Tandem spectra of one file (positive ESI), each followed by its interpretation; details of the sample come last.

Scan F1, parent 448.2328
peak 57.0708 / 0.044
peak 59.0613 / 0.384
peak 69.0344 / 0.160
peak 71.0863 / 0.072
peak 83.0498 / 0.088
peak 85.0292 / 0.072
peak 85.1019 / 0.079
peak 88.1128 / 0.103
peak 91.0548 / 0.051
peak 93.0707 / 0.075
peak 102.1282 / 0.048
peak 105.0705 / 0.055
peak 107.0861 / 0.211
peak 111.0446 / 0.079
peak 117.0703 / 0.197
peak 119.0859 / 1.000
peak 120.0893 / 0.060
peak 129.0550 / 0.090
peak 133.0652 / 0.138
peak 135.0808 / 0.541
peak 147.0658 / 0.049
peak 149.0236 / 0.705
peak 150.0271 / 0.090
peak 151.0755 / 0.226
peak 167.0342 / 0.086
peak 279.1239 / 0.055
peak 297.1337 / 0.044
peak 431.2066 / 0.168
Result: C24H34NO7+; most likely C24H30O7 as [M+NH4]+. No structure assigned. Estimated probability 0.92. Retention 1.8 min.

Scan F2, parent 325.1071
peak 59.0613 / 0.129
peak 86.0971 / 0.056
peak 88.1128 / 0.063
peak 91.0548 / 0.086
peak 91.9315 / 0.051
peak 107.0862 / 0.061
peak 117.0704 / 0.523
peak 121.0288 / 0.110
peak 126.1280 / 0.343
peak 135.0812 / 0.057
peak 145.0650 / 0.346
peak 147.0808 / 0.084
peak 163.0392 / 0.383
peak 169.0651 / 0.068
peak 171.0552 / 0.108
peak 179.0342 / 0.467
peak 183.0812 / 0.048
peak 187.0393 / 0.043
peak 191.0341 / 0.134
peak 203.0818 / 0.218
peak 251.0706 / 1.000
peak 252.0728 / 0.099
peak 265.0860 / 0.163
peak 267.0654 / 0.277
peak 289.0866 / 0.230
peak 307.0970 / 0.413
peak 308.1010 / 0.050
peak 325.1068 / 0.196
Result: Fragment formulas: 251.0706 C16H11O3+, 179.0342 C9H7O4+, 117.0704 C9H9+. C19H17O5+; most likely C19H16O5 as [M+H]+. No structure assigned. Estimated probability 0.96. Retention 1.8 min.
Candidates for C19H16O5 [M+H]+, with the chance of each: R-10-Hydroxywarfarin, CC(=O)C(O)C(c1ccccc1)c1c(O)c2ccccc2oc1=O: 0.45 | 2-hydroperoxy-3-(3-oxo-1-phenylbutyl)chromen-4-one, CC(=O)CC(c1ccccc1)c1c(OO)oc2ccccc2c1=O: 0.06 | O=c1oc2ccccc2c2c1C(c1ccccc1)CC(O)(CO)O2: 0.03 | something else: 0.46

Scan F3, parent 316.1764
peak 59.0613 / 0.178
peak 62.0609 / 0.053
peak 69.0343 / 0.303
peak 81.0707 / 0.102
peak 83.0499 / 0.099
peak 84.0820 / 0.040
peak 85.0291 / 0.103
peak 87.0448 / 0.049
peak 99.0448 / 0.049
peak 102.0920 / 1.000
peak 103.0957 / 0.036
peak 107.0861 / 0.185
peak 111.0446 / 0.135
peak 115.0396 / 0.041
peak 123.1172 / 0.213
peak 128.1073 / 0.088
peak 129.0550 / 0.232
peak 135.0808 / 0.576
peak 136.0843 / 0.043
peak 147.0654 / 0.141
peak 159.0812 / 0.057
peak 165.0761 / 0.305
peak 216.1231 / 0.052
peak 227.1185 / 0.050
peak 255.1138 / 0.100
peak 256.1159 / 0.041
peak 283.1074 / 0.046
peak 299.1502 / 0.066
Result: Main product ions: 165.0761 C6H13O5+, 135.0808 C9H11O+, 129.0550 C6H9O3+, 123.1172 C9H15+, 107.0861 C8H11+, 69.0343 C4H5O+. Composition C15H26NO6+; not identified further. Estimated probability 0.96. Retention 1.9 min.

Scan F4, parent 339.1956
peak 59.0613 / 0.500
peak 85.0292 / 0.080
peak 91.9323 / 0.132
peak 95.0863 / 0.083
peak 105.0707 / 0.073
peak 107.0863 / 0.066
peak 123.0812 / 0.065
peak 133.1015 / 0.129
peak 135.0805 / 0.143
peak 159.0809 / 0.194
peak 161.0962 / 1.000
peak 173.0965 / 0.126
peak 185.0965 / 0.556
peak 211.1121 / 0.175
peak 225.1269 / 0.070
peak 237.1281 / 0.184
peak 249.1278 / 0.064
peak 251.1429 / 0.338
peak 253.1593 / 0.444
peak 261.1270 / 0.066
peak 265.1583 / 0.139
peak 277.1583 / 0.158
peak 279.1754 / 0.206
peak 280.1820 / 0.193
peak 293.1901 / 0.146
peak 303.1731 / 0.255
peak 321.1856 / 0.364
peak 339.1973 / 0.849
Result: Assigned ions: 321.1856 C22H25O2+, 253.1593 C18H21O+, 185.0965 C13H13O+, 161.0962 C11H13O+. Composition C22H27O3+; not identified further. Estimated probability 1.00. Retention 1.9 min.

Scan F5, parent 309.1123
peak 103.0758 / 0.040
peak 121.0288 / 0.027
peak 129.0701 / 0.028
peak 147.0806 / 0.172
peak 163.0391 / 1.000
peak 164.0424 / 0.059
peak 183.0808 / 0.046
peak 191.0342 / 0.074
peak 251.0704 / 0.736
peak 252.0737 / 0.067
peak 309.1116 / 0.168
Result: Fragments: 251.0704 C16H11O3+, 191.0342 C10H7O4+, 183.0808 C13H11O+, 163.0391 C9H7O3+, 147.0806 C10H11O+. C19H17O4+; most likely C19H16O4 as [M+H]+. No structure assigned. Class: Coumarins and derivatives. Estimated probability 0.99. Retention 2.0 min.

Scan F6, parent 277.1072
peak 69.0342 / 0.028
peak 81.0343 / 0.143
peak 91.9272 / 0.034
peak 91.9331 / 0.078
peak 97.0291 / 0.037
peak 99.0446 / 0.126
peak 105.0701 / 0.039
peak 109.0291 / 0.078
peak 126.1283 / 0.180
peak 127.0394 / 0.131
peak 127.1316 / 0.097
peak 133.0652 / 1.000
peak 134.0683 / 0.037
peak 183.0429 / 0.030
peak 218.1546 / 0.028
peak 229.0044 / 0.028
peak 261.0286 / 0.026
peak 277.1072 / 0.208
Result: Main product ions: 133.0652 C9H9O+, 127.0394 C6H7O3+, 81.0343 C5H5O+. Composition C15H17O5+; not identified further. Estimated probability 0.97. Retention 2.1 min.

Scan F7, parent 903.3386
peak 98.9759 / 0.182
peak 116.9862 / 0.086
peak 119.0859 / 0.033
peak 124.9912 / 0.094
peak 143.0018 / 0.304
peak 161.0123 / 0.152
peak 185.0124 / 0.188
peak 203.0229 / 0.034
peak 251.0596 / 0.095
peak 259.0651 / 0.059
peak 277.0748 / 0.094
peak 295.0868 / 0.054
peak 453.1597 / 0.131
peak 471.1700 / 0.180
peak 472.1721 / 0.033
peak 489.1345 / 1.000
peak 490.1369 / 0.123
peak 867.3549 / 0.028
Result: Unknown. Retention 2.1 min.

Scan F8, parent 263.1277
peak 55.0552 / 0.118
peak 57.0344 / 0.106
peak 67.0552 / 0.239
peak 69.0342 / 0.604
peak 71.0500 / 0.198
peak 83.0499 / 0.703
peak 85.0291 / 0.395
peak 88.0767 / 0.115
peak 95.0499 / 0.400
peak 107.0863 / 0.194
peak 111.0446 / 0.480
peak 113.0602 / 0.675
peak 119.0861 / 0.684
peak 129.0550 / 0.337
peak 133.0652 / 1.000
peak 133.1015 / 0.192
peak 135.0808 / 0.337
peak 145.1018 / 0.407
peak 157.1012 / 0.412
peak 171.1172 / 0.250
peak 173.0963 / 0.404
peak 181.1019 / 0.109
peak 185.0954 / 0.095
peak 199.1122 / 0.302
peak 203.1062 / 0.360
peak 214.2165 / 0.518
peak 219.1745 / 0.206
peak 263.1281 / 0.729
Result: Composition C15H19O4+; not identified further. Estimated probability 0.99. Retention 2.1 min.

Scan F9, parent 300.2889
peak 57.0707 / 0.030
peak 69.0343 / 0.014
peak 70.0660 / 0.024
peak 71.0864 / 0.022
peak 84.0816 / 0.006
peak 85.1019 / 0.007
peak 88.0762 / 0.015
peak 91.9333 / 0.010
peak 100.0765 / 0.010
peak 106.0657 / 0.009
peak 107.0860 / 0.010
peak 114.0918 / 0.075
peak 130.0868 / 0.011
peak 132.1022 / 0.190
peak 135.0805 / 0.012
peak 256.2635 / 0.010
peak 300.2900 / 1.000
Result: Composition C18H38NO2+; not identified further. May be an in-source fragment. Estimated probability 1.00. Retention 2.2 min.

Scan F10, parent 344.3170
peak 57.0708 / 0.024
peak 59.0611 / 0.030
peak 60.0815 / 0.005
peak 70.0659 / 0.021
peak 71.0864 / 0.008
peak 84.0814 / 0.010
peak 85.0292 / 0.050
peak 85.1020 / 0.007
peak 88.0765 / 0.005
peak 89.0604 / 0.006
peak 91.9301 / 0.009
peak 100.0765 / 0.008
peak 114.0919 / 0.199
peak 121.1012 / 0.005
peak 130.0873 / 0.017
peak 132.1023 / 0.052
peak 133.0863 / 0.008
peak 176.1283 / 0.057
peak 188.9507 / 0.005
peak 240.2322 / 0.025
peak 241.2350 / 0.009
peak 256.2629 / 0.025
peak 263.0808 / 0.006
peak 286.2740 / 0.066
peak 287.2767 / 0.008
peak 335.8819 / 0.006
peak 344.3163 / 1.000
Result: Composition C20H42NO3+; not identified further. May be an in-source fragment. Estimated probability 0.99. Retention 2.2 min.

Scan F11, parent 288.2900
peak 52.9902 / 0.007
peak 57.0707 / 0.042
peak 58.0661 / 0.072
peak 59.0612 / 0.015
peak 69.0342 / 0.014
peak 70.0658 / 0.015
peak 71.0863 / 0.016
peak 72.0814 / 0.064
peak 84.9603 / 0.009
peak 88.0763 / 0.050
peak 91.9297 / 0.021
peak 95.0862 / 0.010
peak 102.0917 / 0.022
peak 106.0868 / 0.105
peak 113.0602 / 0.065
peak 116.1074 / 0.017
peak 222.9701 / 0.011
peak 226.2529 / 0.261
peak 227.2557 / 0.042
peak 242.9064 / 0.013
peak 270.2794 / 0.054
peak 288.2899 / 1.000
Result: C17H38NO2+; most likely C17H37NO2 as [M+H]+. No structure assigned. Estimated probability 0.73. Retention 2.4 min.

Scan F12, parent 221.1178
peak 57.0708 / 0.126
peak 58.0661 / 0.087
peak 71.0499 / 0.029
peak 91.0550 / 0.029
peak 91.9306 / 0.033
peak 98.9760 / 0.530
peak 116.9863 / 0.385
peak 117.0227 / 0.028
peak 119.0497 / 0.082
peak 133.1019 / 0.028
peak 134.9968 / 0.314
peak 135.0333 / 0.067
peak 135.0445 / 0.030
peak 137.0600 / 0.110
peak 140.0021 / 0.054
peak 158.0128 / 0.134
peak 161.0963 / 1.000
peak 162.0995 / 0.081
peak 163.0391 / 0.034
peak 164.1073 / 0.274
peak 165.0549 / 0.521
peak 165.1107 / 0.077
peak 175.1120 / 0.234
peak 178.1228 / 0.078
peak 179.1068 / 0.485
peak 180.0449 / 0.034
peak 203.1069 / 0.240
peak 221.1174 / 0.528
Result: Composition C13H17O3+; not identified further. Estimated probability 1.00. Retention 2.6 min.

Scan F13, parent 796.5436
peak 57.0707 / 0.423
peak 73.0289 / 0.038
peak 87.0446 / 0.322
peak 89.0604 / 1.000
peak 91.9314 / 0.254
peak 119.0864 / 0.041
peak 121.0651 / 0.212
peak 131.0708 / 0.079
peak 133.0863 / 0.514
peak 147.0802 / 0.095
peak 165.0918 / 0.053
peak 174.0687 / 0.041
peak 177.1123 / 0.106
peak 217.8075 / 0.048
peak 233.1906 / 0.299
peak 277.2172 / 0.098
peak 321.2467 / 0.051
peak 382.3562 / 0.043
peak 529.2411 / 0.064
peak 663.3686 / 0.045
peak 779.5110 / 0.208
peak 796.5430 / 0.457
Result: Main product ions: 133.0863 C6H13O3+, 89.0604 C4H9O2+. C40H78NO14+; most likely C40H74O14 as [M+NH4]+. No structure assigned. Class: Benzene and substituted derivatives. Estimated probability 0.95. Retention 2.6 min.
Candidates for C40H74O14 [M+NH4]+, with the chance of each: Triton X-100.13, CC(C)(C)CC(C)(C)c1ccc(OCCOCCOCCOCCOCCOCCOCCOCCOCCOCCOCCOCCOCCO)cc1: 0.48 | CCCCCCCCc1ccc(OCCOCCOCCOCCOCCOCCOCCOCCOCCOCCOCCOCCOCCO)cc1: 0.15 | something else: 0.37

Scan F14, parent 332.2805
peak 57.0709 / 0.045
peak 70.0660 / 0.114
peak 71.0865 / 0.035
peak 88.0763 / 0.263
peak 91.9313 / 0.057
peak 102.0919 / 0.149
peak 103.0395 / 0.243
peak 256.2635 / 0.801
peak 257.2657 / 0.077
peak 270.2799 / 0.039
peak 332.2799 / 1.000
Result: Fragment formulas: 256.2635 C16H34NO+, 103.0395 C4H7O3+, 102.0919 C5H12NO+, 88.0763 C4H10NO+. Tentative composition C18H38NO4+. Estimated probability 0.73. Retention 2.7 min.

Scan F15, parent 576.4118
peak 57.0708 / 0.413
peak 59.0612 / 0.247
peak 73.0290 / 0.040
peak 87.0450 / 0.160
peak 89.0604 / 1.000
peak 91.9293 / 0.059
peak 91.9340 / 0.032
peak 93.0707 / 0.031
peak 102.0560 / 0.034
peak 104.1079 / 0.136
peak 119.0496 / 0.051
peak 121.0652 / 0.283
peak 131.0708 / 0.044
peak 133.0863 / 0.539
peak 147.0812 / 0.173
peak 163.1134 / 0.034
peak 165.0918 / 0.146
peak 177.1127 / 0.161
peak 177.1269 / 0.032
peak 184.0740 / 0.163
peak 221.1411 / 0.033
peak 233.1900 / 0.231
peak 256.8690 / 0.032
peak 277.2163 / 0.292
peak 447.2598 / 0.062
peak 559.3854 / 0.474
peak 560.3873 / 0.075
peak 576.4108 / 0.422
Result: Composition C30H58NO9+; not identified further. Estimated probability 1.00. Retention 2.8 min.

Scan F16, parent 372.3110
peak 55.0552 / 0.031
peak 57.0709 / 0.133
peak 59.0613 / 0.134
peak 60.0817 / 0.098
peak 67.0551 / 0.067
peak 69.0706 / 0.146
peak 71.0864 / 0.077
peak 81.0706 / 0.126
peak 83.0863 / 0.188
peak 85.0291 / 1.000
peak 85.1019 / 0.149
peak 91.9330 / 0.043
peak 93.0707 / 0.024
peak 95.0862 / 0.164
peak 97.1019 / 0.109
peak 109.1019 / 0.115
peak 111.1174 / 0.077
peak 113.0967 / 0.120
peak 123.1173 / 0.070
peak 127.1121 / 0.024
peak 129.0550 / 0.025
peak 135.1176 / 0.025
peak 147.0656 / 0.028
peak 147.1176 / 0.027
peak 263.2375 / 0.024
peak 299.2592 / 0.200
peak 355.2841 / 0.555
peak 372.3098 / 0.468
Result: Composition C21H42NO4+; not identified further. Class: Fatty Acyls. Estimated probability 0.97. Retention 3.1 min.

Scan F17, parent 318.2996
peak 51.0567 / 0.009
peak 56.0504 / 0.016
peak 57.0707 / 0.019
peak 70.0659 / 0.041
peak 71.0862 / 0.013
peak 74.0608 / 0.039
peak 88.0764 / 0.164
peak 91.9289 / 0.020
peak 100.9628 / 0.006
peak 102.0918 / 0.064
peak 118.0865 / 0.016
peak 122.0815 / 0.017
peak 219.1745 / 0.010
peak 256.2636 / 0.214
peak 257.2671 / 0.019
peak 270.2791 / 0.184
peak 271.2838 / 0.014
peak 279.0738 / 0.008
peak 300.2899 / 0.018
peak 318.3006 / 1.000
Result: Peaks explained: 270.2791 C17H36NO+, 256.2636 C16H34NO+, 102.0918 C5H12NO+, 88.0764 C4H10NO+. Composition C18H40NO3+; not identified further. Class: Organonitrogen compounds. Estimated probability 0.98. Retention 3.2 min.
Candidates for C18H39NO3 [M+H]+, with the chance of each: N,N-bis(2-hydroxyethyl)tetradecan-1-amine oxide, CCCCCCCCCCCCCC[N+]([O-])(CCO)CCO: 0.26 | something else: 0.74

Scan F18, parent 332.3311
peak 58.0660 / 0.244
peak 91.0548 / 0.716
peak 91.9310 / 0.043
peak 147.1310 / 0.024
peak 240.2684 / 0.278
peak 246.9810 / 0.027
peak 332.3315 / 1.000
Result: Benzyl-dimethyl-tetradecylammonium, CCCCCCCCCCCCCC[N+](C)(C)Cc1ccccc1 or a close isomer (C23H42N, [M]+). Class: Benzene and substituted derivatives. Estimated probability 0.96. Retention 3.3 min.
Candidates for C23H42N [M]+, with the chance of each: Benzyl-dimethyl-tetradecylammonium, CCCCCCCCCCCCCC[N+](C)(C)Cc1ccccc1: 0.96 | something else: 0.04

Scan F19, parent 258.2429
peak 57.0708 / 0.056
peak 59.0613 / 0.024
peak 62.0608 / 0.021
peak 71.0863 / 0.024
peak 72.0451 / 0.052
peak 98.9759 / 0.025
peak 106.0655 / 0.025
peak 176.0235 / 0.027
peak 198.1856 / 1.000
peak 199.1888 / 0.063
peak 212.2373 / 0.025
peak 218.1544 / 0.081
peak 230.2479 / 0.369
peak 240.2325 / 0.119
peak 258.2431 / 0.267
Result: C15H32NO2+; most likely C15H31NO2 as [M+H]+. No structure assigned. Estimated probability 0.96. Retention 3.3 min.

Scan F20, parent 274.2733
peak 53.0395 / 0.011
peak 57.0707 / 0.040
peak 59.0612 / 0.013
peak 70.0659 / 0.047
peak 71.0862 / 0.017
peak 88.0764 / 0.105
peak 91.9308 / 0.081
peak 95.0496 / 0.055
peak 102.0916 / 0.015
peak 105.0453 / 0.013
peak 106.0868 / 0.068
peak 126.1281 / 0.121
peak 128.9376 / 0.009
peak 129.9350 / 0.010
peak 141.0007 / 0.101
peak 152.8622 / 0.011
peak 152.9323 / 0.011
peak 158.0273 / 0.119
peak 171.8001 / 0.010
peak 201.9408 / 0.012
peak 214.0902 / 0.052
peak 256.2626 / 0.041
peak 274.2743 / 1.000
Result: Fragments: 256.2626 C16H34NO+, 71.0862 C5H11+, 57.0707 C4H9+, 53.0395 C4H5+. Composition C16H36NO2+; not identified further. Class: Fatty Acyls. Estimated probability 1.00. Retention 3.4 min.

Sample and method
Sample origin: Homo sapiens
Acquired on: Q-Exactive
Preparation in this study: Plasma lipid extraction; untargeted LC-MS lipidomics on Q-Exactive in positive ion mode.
Clinical group: early-stage lung cancer
Method: positive mode LC-MS, Q-Exactive
Material: plasma
Study: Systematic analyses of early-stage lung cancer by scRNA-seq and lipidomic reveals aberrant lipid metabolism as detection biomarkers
